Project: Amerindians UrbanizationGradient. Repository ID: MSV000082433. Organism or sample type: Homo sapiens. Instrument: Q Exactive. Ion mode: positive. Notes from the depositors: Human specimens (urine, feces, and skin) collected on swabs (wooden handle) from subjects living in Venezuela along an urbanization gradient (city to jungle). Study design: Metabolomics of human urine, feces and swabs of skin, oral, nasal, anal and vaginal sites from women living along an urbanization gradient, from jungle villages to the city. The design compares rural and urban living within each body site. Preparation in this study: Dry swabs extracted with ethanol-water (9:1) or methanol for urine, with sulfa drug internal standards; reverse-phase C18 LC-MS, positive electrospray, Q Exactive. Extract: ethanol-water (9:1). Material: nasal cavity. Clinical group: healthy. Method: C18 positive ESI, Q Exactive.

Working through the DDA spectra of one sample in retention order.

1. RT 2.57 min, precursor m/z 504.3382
Intense (>25%): 89.060 [C4H9O2+]	133.086 [C6H13O3+]
Moderate (5-25%): 59.050 [C3H7O+]	87.044 [C4H7O2+]	103.075 [C5H11O2+]	147.102 [C7H15O3+]	177.112 [C8H17O4+]
Faint (<5%): 135.117 [C10H15+]
What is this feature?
C22H50NO11+; most likely C22H46O11 as [M+NH4]+. No structure assigned. Estimated probability 0.98.
Ranked candidates for C22H46O11 [M+NH4]+: CC(O)COC(C)COCCOCCOCCOCCOCCOCCOCCOCCO (in silico) 0.08 | COCCOCCOCCOCCOCCOCCOCCOCCOCCOCCOC 0.08 | COCCOCCOCCOCCOCCOCCOCCOCCOCCOCCCO 0.03 | not listed 0.81

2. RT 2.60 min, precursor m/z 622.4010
Intense (>25%): 89.060 [C4H9O2+]	133.086 [C6H13O3+]
Moderate (5-25%): 87.044 [C4H7O2+]	177.112 [C8H17O4+]
Best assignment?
C27H60NO14+; most likely C27H56O14 as [M+NH4]+. No structure assigned. Estimated probability 0.95.
Ranked candidates for C27H56O14 [M+NH4]+: COCCOCCOCCOCCOCCOCCOCCOCCOCCOCCOCCOCCOCCO 0.30 | CC(O)COCCOCCOCCOCCOCCOCCOCCOCCOCCOCCOCCOCCO (in silico) 0.04 | not listed 0.66

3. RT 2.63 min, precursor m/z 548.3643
Intense (>25%): 89.060 [C4H9O2+]	133.086 [C6H13O3+]
Moderate (5-25%): 59.050 [C3H7O+]	87.044 [C4H7O2+]	103.075 [C5H11O2+]	147.102 [C7H15O3+]	177.112 [C8H17O4+]
Faint (<5%): 285.132
Which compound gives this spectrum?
C24H54NO12+; most likely C24H50O12 as [M+NH4]+. No structure assigned. Estimated probability 0.91.
Ranked candidates for C24H50O12 [M+NH4]+: CCOCCOCCOCCOCCOCCOCCOCCOCCOCCOCCOCCO (in silico) 0.13 | not listed 0.87

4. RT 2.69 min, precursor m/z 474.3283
Intense (>25%): 59.050 [C3H7O+]	89.060 [C4H9O2+]	103.075 [C5H11O2+]	133.086 [C6H13O3+]
Moderate (5-25%): 87.044 [C4H7O2+]	101.060 [C5H9O2+]	147.102 [C7H15O3+]	161.117 [C8H17O3+]	177.112 [C8H17O4+]	191.128 [C9H19O4+]
Annotation?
C21H48NO10+; most likely C21H44O10 as [M+NH4]+. No structure assigned. Estimated probability 0.98.
Ranked candidates for C21H44O10 [M+NH4]+: CCOCCOCCOCCOCCOCCOCCOCCOCCOCCOC 0.12 | not listed 0.88

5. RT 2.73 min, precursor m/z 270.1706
Intense (>25%): 81.070 [C6H9+]	107.086 [C8H11+]	121.101	125.060 [C7H9O2+]	125.096	147.117 [C11H15+]	149.096 [C10H13O+]	209.118 [C12H17O3+ (C2H7NO lost)]	213.112 [C11H17O4+ (C3H7N lost)]	251.128
Best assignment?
Ion formula C14H24NO4+; adduct and structure open. Estimated probability 0.93.

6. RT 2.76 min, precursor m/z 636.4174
Intense (>25%): 89.060 [C4H9O2+]	133.086 [C6H13O3+]
Moderate (5-25%): 59.050 [C3H7O+]	87.044 [C4H7O2+]	103.075 [C5H11O2+]	147.102 [C7H15O3+]	177.112 [C8H17O4+]
What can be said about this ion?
C28H62NO14+; most likely C28H58O14 as [M+NH4]+. No structure assigned. Estimated probability 0.92.
Ranked candidates for C28H58O14 [M+NH4]+: CCOCCOCCOCCOCCOCCOCCOCCOCCOCCOCCOCCOCCOCCO 0.19 | OCCOCCOCCOCCOCCOCCOCCCCOCCOCCOCCOCCOCCOCCO (in silico) 0.13 | not listed 0.68

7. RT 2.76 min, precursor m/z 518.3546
Intense (>25%): 59.050 [C3H7O+]	89.060 [C4H9O2+]	103.075 [C5H11O2+]	133.086 [C6H13O3+]
Moderate (5-25%): 87.044 [C4H7O2+]	101.060 [C5H9O2+]	147.102 [C7H15O3+]	161.117 [C8H17O3+]	177.112 [C8H17O4+]	191.128 [C9H19O4+]
Annotation?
C23H52NO11+; most likely C23H48O11 as [M+NH4]+. No structure assigned. Estimated probability 0.95.
Ranked candidates for C23H48O11 [M+NH4]+: CC(CO)OCC(C)OCC(C)OCCOCCOCCOCCOCCOCCOCCO (in silico) 0.16 | not listed 0.84

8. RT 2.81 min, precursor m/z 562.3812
Intense (>25%): 59.050 [C3H7O+]	89.060 [C4H9O2+]	103.076 [C5H11O2+]	133.086 [C6H13O3+]
Moderate (5-25%): 87.044 [C4H7O2+]	101.060 [C5H9O2+]	117.091 [C6H13O2+]	147.102 [C7H15O3+]	161.118 [C8H17O3+]	177.113 [C8H17O4+]
What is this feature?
C25H56NO12+; most likely C25H52O12 as [M+NH4]+. No structure assigned. Estimated probability 0.97.
Ranked candidates for C25H52O12 [M+NH4]+: CC(C)OCCOCCOCCOCCOCCOCCOCCOCCOCCOCCOCCO 0.06 | CCOCCOCCOCCOCCOCCOCCOCCOCCOCCOCCOCCOC 0.05 | CC(COCCOCCOCCOCCOCCO)OCC(C)OCC(C)OCCOCCOCCO (in silico) 0.04 | not listed 0.85

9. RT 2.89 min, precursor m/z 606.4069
Intense (>25%): 59.050 [C3H7O+]	89.060 [C4H9O2+]	103.075 [C5H11O2+]	133.086 [C6H13O3+]
Moderate (5-25%): 87.044 [C4H7O2+]	101.060 [C5H9O2+]	147.102 [C7H15O3+]	177.112 [C8H17O4+]
Faint (<5%): 161.118 [C8H17O3+]	191.128 [C9H19O4+]
What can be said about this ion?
C27H60NO13+; most likely C27H56O13 as [M+NH4]+. No structure assigned. Estimated probability 0.97.

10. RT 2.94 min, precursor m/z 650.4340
Intense (>25%): 59.050 [C3H7O+]	89.060 [C4H9O2+]	133.086 [C6H13O3+]
Moderate (5-25%): 87.044 [C4H7O2+]	101.060 [C5H9O2+]	103.076 [C5H11O2+]	147.102 [C7H15O3+]	177.112 [C8H17O4+]	191.128 [C9H19O4+]
Faint (<5%): 161.118 [C8H17O3+]
Which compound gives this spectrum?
C29H64NO14+; most likely C29H60O14 as [M+NH4]+. No structure assigned. Likely class: Organooxygen compounds. Estimated probability 0.91.

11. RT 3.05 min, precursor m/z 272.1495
Intense (>25%): 99.044 [C5H7O2+]	255.123 [C13H19O5+ (NH3 lost)]
Moderate (5-25%): 71.050 [C4H7O+]	81.070 [C6H9+]	95.086 [C7H11+]	101.060 [C5H9O2+]	123.081	127.076 [C7H11O2+]	169.087 [C9H13O3+]	237.149
What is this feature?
Tentative composition C13H22NO5+. Estimated probability 0.63.

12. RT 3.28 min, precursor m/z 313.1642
Intense (>25%): 97.065 [C6H9O+]	97.101 [C7H13+]	107.086 [C8H11+]	125.060 [C7H9O2+]	125.096	189.112 [C9H17O4+]	209.118 [C12H17O3+]	295.154 [C16H23O5+ (H2O lost)]	313.164 [precursor]
Moderate (5-25%): 81.070 [C6H9+]
What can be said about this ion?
Tentative composition C16H25O6+. Possibly formed in the source. Estimated probability 0.56.

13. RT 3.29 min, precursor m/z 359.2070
Intense (>25%): 55.055 [C4H7+]	69.070 [C5H9+]	83.086 [C6H11+]	97.101 [C7H13+]	111.081 [C7H11O+]	125.096	143.070 [C7H11O3+]	175.097 [C8H15O4+]	209.118 [C12H17O3+]	359.211 [precursor]
Which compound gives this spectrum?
Tentative composition C18H31O7+. Estimated probability 0.57.

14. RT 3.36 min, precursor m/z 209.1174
Intense (>25%): 79.055 [C6H7+]	81.070 [C6H9+]	84.960	93.070 [C7H9+]	95.086 [C7H11+]	107.086 [C8H11+]	121.101	135.117 [C10H15+ (C2H2O3 lost)]	145.101 [C11H13+ (CH2O2 + H2O lost)]	163.112 [C11H15O+ (CH2O2 lost)]
Which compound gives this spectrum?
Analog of Dihydroactinidiolide (CC1(C)CCCC2(C)OC(=O)C=C12); mass difference +27.9949, +CO. Likely C12H16O3, observed as [M+H]+. The scaffold is a hypothesis.

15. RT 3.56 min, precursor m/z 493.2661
Intense (>25%): 97.101 [C7H13+]	107.086 [C8H11+]	121.101	125.096	149.096 [C10H13O+]	189.113 [C9H17O4+]	227.128 [C12H19O4+]	245.139 [C12H21O5+]	269.139 [C14H21O5+]	475.255 [C23H39O10+ (H2O lost)]
What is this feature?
C23H41O11+; most likely C23H40O11 as [M+H]+. No structure assigned. Estimated probability 0.92.

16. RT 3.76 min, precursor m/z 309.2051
Intense (>25%): 99.044 [C5H7O2+]	107.086 [C8H11+]	109.101 [C8H13+]	123.081	125.096	127.112	205.123 [C13H17O2+]	273.185	291.195 [C18H27O3+ (H2O lost)]	309.204 [precursor]
Best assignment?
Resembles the [M+H-H2O]+ spectrum of FA 18:3;O2 (m/z 293.2111); the precursor differs by +O. That gives C18H29O4+. The link is tentative.

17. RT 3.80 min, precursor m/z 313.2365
Intense (>25%): 67.055 [C5H7+]	81.070 [C6H9+]	93.070 [C7H9+]	95.086 [C7H11+]	97.101 [C7H13+]	107.086 [C8H11+]	109.101 [C8H13+]	121.101	125.096	277.216
Annotation?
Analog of Sterebin A (CC(=O)C=CC1C(C)(O)C(O)C(O)C2C(C)(C)CCCC21C); mass difference +2.0157, +H2. That gives C18H32O4 ([M+H]+). The formula is firmer than the structure.

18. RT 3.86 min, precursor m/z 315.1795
Intense (>25%): 81.070 [C6H9+]	109.065 [C7H9O+]	125.096	127.075 [C7H11O2+]	137.060 [C8H9O2+]	155.070 [C8H11O3+]	173.081 [C8H13O4+]
Moderate (5-25%): 97.101 [C7H13+]	189.112 [C9H17O4+]	315.182 [precursor]
What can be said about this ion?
Ion formula C16H27O6+; adduct and structure open. Estimated probability 0.93.

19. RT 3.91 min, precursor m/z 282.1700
Intense (>25%): 99.044 [C5H7O2+]	103.075 [C5H11O2+]	207.102 [C12H15O3+ (C3H9NO lost)]	247.133 [C15H19O3+ (H2O + NH3 lost)]	265.143 [C15H21O4+ (NH3 lost)]
Moderate (5-25%): 59.050 [C3H7O+]	119.086 [C9H11+]	147.081 [C10H11O+]	189.091 [C12H13O2+ (C3H11NO2 lost)]	229.123 [C15H17O2+ (2 H2O + NH3 lost)]
Which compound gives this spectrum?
C15H24NO4+; most likely C15H20O4 as [M+NH4]+. No structure assigned. Estimated probability 0.99.

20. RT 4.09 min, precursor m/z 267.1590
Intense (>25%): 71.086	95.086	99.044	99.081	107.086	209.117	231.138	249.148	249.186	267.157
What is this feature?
No annotation.
